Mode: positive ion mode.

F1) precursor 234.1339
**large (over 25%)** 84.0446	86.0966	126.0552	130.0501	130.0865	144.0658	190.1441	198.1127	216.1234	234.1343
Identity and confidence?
C10H20NO5+; most likely C10H19NO5 as [M+H]+. No structure assigned. Estimated probability 0.93. RT 0.3 min.
Peak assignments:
- 84.0446 = C4H6NO+
- 86.0966 = C5H12N+
- 126.0552 = C6H8NO2+
- 130.0501 = C5H8NO3+
- 130.0865 = C6H12NO2+
- 144.0658 = C6H10NO3+ loss of C4H10O2
- 190.1441 = C9H20NO3+ loss of CO2
- 198.1127 = C10H16NO3+ loss of 2 H2O
- 216.1234 = C10H18NO4+ loss of H2O
- 234.1343 = precursor

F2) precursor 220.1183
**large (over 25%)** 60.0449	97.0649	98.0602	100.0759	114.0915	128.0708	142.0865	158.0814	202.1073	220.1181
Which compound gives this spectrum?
C9H18NO5+; most likely C9H17NO5 as [M+H]+. No structure assigned. Likely class: Organooxygen compounds. Estimated probability 0.93. RT 0.4 min.
Peak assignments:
- 60.0449 = C2H6NO+
- 97.0649 = C6H9O+
- 98.0602 = C5H8NO+
- 100.0759 = C5H10NO+
- 114.0915 = C6H12NO+
- 128.0708 = C6H10NO2+ loss of C3H8O3
- 142.0865 = C7H12NO2+ loss of C2H6O3
- 158.0814 = C7H12NO3+ loss of C2H6O2
- 202.1073 = C9H16NO4+ loss of H2O
- 220.1181 = precursor

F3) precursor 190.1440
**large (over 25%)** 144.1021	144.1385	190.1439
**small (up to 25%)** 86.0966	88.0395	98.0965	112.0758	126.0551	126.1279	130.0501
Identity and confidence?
Ion formula C9H20NO3+; adduct and structure open. Estimated probability 0.97. RT 0.4 min.
Peak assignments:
- 86.0966 = C5H12N+
- 88.0395 = C3H6NO2+
- 98.0965 = C6H12N+ loss of C3H8O3
- 112.0758 = C6H10NO+ loss of C3H10O2
- 126.1279 = C8H16N+ loss of CH2O2 + H2O
- 144.1021 = C7H14NO2+ loss of C2H6O
- 144.1385 = C8H18NO+ loss of CH2O2
- 190.1439 = precursor

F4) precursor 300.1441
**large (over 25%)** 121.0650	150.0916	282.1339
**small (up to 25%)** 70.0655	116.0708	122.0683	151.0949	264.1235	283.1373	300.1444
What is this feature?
C14H22NO6+; most likely C14H21NO6 as [M+H]+. No structure assigned. Estimated probability 1.00. RT 0.4 min.
Possible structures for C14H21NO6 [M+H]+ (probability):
- OCC1OC(O)(CNCCc2ccc(O)cc2)C(O)C1O (in silico): 0.07
- O=C(CNCCc1ccc(O)cc1)C(O)C(O)C(O)CO (in silico): 0.07
- something else: 0.86
Peak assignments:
- 116.0708 = C5H10NO2+
- 121.0650 = C8H9O+
- 150.0916 = C9H12NO+
- 264.1235 = C14H18NO4+ loss of 2 H2O
- 282.1339 = C14H20NO5+ loss of H2O
- 300.1444 = precursor

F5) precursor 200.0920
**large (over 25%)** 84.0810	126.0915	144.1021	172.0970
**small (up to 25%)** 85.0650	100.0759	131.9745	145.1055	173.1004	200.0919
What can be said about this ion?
Ion formula C9H14NO4+; adduct and structure open. Estimated probability 0.99. RT 0.4 min.
Peak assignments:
- 84.0810 = C5H10N+
- 85.0650 = C5H9O+
- 100.0759 = C5H10NO+
- 126.0915 = C7H12NO+ loss of C2H2O3
- 144.1021 = C7H14NO2+ loss of C2O2
- 172.0970 = C8H14NO3+ loss of CO
- 200.0919 = precursor

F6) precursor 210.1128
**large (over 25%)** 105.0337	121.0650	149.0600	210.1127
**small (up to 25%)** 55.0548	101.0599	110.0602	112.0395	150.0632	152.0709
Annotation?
C11H16NO3+; most likely C11H15NO3 as [M+H]+. No structure assigned. Estimated probability 0.70. RT 0.5 min.
Peak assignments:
- 55.0548 = C4H7+
- 101.0599 = C5H9O2+
- 105.0337 = C7H5O+
- 110.0602 = C6H8NO+
- 112.0395 = C5H6NO2+ loss of C6H10O
- 121.0650 = C8H9O+ loss of C3H7NO2
- 149.0600 = C9H9O2+ loss of C2H7NO
- 152.0709 = C8H10NO2+ loss of C3H6O
- 210.1127 = precursor

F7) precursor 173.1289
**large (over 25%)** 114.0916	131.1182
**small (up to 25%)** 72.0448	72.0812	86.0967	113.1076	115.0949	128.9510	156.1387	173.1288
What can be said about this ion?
[M+H]+ of N-(4-acetamidobutyl)acetamide (C8H16N2O2); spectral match. CC(=O)NCCCCNC(C)=O. Compound class: Organic acids and derivatives / Carboxylic acids and derivatives. RT 0.5 min.
Peak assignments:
- 72.0448 = C3H6NO+
- 72.0812 = C4H10N+
- 86.0967 = C5H12N+ loss of C3H5NO2
- 113.1076 = C6H13N2+ loss of C2H4O2
- 114.0916 = C6H12NO+ loss of C2H5NO
- 131.1182 = C6H15N2O+ loss of C2H2O
- 173.1288 = precursor

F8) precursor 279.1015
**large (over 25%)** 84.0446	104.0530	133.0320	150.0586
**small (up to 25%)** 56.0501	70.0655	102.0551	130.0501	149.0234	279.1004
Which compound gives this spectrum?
Level 2: gamma-Glutamylmethionine | C10H18N2O5S | [M+H]+ | CSCCC(N=C(O)CCC(N)C(=O)O)C(=O)O. (Organic acids and derivatives > Carboxylic acids and derivatives). RT 0.5 min.
Peak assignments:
- 56.0501 = C3H6N+
- 84.0446 = C4H6NO+
- 102.0551 = C4H8NO2+
- 104.0530 = C4H10NS+
- 130.0501 = C5H8NO3+
- 133.0320 = C5H9O2S+
- 150.0586 = C5H12NO2S+
- 279.1004 = precursor

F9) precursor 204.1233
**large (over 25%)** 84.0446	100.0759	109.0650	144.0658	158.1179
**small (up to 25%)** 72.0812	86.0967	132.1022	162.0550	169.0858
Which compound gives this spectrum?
Ion formula C9H18NO4+; adduct and structure open. Estimated probability 1.00. RT 0.5 min.
Peak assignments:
- 72.0812 = C4H10N+
- 84.0446 = C4H6NO+
- 86.0967 = C5H12N+
- 100.0759 = C5H10NO+
- 109.0650 = C7H9O+ loss of C2H9NO3
- 132.1022 = C6H14NO2+ loss of C3H4O2
- 144.0658 = C6H10NO3+ loss of C3H8O
- 158.1179 = C8H16NO2+ loss of CH2O2
- 169.0858 = C9H13O3+ loss of H2O + NH3

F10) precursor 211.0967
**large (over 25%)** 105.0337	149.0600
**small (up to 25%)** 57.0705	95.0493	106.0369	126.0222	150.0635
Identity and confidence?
C11H15O4+; most likely C11H14O4 as [M+H]+. No structure assigned. Likely class: Benzene and substituted derivatives. Estimated probability 0.98. RT 0.6 min.
Possible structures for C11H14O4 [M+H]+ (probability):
- 2-(2-Hydroxyethoxy)ethyl benzoate, O=C(OCCOCCO)c1ccccc1: 0.56
- something else: 0.44
Peak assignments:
- 57.0705 = C4H9+
- 95.0493 = C6H7O+
- 105.0337 = C7H5O+
- 149.0600 = C9H9O2+ loss of C2H6O2

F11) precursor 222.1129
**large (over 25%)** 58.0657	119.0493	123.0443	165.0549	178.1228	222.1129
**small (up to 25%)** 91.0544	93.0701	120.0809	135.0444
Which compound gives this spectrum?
Ion formula C12H16NO3+; adduct and structure open. Estimated probability 1.00. RT 0.7 min.
Peak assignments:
- 58.0657 = C3H8N+
- 91.0544 = C7H7+
- 93.0701 = C7H9+
- 119.0493 = C8H7O+
- 120.0809 = C8H10N+
- 123.0443 = C7H7O2+ loss of C5H9NO
- 135.0444 = C8H7O2+ loss of C4H9NO
- 165.0549 = C9H9O3+ loss of C3H7N
- 178.1228 = C11H16NO+ loss of CO2
- 222.1129 = precursor

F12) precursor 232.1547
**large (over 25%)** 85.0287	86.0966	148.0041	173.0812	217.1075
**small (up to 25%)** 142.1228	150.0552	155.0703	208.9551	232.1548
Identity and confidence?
Ion formula C11H22NO4+; adduct and structure open. Estimated probability 0.92. RT 0.7 min.
Peak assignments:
- 85.0287 = C4H5O2+
- 86.0966 = C5H12N+
- 142.1228 = C8H16NO+ loss of C3H6O3
- 155.0703 = C8H11O3+ loss of C3H11NO
- 173.0812 = C8H13O4+ loss of C3H9N
- 232.1548 = precursor

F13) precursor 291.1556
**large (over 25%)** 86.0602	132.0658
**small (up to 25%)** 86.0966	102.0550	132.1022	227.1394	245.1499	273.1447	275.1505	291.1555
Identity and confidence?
C12H23N2O6+; most likely C12H22N2O6 as [M+H]+. No structure assigned. Likely class: Carboxylic acids and derivatives. Estimated probability 0.99. RT 0.7 min.
Possible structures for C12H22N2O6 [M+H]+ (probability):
- CCC(C)C(NC(=O)CNC(C(=O)O)C(C)O)C(=O)O (in silico): 0.07
- CC(C)CC(NC(=O)CNC(C(=O)O)C(C)O)C(=O)O (in silico): 0.06
- something else: 0.87
Peak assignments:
- 86.0602 = C4H8NO+
- 86.0966 = C5H12N+
- 102.0550 = C4H8NO2+
- 132.0658 = C5H10NO3+
- 132.1022 = C6H14NO2+
- 227.1394 = C11H19N2O3+ loss of CH2O2 + H2O
- 245.1499 = C11H21N2O4+ loss of CH2O2
- 273.1447 = C12H21N2O5+ loss of H2O
- 291.1555 = precursor

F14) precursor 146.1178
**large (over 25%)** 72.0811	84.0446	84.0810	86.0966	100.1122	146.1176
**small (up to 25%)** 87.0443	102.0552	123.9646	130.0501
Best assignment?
Ion formula C7H16NO2+; adduct and structure open. Estimated probability 1.00. RT 0.7 min.
Peak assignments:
- 72.0811 = C4H10N+ loss of C3H6O2
- 84.0446 = C4H6NO+ loss of C3H10O
- 84.0810 = C5H10N+ loss of C2H6O2
- 86.0966 = C5H12N+ loss of C2H4O2
- 87.0443 = C4H7O2+ loss of C3H9N
- 100.1122 = C6H14N+ loss of CH2O2
- 102.0552 = C4H8NO2+ loss of C3H8
- 146.1176 = precursor

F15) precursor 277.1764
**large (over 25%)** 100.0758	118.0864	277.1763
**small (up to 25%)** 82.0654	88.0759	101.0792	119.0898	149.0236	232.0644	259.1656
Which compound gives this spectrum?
C12H25N2O5+; most likely C12H24N2O5 as [M+H]+. No structure assigned. Likely class: Carboxylic acids and derivatives. Estimated probability 0.98. RT 0.8 min.
Peak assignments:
- 82.0654 = C5H8N+
- 88.0759 = C4H10NO+
- 100.0758 = C5H10NO+
- 118.0864 = C5H12NO2+
- 149.0236 = C8H5O3+
- 259.1656 = C12H23N2O4+ loss of H2O
- 277.1763 = precursor

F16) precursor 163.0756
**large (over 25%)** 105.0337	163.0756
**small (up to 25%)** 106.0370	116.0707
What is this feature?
Ion formula C10H11O2+; adduct and structure open. Estimated probability 1.00. RT 0.8 min.
Possible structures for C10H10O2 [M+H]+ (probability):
- Benzoylacetone, CC(=O)CC(=O)c1ccccc1: 0.30
- Allyl benzoate, C=CCOC(=O)c1ccccc1: 0.10
- something else: 0.60
Peak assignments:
- 105.0337 = C7H5O+ loss of C3H6O
- 163.0756 = precursor

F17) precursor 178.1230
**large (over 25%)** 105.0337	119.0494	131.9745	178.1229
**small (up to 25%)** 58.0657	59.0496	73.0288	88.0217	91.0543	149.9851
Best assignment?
Ion formula C11H16NO+; adduct and structure open. Estimated probability 1.00. RT 0.8 min.
Possible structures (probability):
- trimethyl(phenacyl)azanium, C[N+](C)(C)CC(=O)c1ccccc1 as [M]+: 0.30
- Rebemide, CCN(CC)C(=O)c1ccccc1 as [M+H]+: 0.12
- something else: 0.58
Peak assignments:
- 58.0657 = C3H8N+
- 59.0496 = C3H7O+
- 91.0543 = C7H7+ loss of C4H9NO
- 105.0337 = C7H5O+ loss of C4H11N
- 119.0494 = C8H7O+ loss of C3H9N
- 178.1229 = precursor

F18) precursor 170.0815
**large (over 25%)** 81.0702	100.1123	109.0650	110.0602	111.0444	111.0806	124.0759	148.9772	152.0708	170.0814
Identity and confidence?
Ion formula C8H12NO3+; adduct and structure open. Estimated probability 0.99. RT 0.8 min.
Peak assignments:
- 81.0702 = C6H9+ loss of C2H3NO3
- 109.0650 = C7H9O+ loss of CH3NO2
- 110.0602 = C6H8NO+ loss of C2H4O2
- 111.0444 = C6H7O2+ loss of C2H5NO
- 111.0806 = C7H11O+ loss of CHNO2
- 124.0759 = C7H10NO+ loss of CH2O2
- 152.0708 = C8H10NO2+ loss of H2O
- 170.0814 = precursor

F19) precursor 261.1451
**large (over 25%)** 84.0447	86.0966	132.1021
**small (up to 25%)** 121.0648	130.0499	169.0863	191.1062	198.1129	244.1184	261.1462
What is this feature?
Putatively gamma-Glutamylleucine (C11H20N2O5, [M+H]+): CC(C)CC(N=C(O)CCC(N)C(=O)O)C(=O)O A positional isomer or stereoisomer could give the same spectrum. Class: Carboxylic acids and derivatives. RT 0.9 min.
Peak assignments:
- 84.0447 = C4H6NO+
- 86.0966 = C5H12N+
- 130.0499 = C5H8NO3+
- 132.1021 = C6H14NO2+
- 169.0863 = C9H13O3+ loss of C2H8N2O2
- 198.1129 = C10H16NO3+ loss of CH5NO2
- 244.1184 = C11H18NO5+ loss of NH3
- 261.1462 = precursor

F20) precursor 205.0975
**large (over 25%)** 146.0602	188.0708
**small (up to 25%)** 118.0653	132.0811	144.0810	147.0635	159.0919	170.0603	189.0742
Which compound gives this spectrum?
Level 2: Tryptophan | C11H12N2O2 | [M+H]+ | NC(Cc1c[nH]c2ccccc12)C(=O)O Alternative with the same formula: O=C(O)CNCc1c[nH]c2ccccc12. Belongs to Organoheterocyclic compounds / Indoles and derivatives. RT 1.0 min.
Peak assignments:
- 118.0653 = C8H8N+ loss of C3H5NO2
- 132.0811 = C9H10N+ loss of C2H3NO2
- 144.0810 = C10H10N+ loss of CH3NO2
- 146.0602 = C9H8NO+ loss of C2H5NO
- 159.0919 = C10H11N2+ loss of CH2O2
- 170.0603 = C11H8NO+ loss of H2O + NH3
- 188.0708 = C11H10NO2+ loss of NH3

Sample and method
Sample origin: Mus musculus
Instrument: Q Exactive
Preparation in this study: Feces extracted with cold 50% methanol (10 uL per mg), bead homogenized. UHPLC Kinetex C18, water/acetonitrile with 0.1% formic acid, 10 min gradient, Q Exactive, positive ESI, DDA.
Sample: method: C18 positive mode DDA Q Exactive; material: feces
Study: Maternal Infant Mouse Antibiotics
Tags: antibiotics, milk
